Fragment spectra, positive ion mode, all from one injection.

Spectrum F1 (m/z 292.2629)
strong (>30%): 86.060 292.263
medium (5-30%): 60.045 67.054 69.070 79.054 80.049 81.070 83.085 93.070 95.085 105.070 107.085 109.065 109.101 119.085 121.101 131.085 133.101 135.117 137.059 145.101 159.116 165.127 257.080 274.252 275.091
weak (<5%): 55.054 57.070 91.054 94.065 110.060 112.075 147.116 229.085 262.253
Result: The ion is C19H34NO+. (p = 0.92). RT 352 s.

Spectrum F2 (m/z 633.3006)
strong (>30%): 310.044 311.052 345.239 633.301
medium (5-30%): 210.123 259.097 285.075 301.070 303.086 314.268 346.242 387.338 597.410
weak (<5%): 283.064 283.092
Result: Ion C35H46NaO9+, likely [M+Na]+ of C35H46O9; structure open. Class: Prenol lipids. (p = 0.92). RT 354 s.
Structure candidates for C35H46O9 [M+Na]+, most likely first: 0.10 Asperphenalenone M, CC(=CCC1(O)C(=O)c2c(O)cc(C)c3c(O)c(C)c(O)c(c23)C1=O)CCC=C(C)CCC(O)C1(C)CCC(C(C)(C)O)O1 | 0.09 Asperphenalenone E, CC(=CCCC(C)=CCC1(O)C(=O)c2c(O)cc(C)c3c(O)c(C)c(O)c(c23)C1=O)CCC=C(CO)CCC(O)C(C)(C)O | 0.81 none of these

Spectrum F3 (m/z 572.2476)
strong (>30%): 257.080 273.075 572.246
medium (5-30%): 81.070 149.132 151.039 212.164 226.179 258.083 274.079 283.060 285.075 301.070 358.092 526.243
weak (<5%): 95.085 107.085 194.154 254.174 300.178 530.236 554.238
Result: The ion is C30H38NO10+. (p = 0.97). RT 359 s.

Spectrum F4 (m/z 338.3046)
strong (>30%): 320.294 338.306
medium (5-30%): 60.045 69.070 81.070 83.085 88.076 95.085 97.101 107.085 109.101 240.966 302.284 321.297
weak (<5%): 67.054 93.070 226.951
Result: The ion is C21H40NO2+. (p = 1.00). RT 361 s.

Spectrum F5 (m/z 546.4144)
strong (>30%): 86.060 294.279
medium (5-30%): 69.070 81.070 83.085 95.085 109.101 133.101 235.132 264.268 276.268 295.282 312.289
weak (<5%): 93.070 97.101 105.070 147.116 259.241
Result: Best ion formula, uncertain: C33H56NO5+. (p = 0.79). RT 362 s.

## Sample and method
Source: Alternaria
Instrument: Q Exactive
Sample: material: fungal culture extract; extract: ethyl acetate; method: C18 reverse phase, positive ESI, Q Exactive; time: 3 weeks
Data set: Chemical and Genetic Fungal Diversity
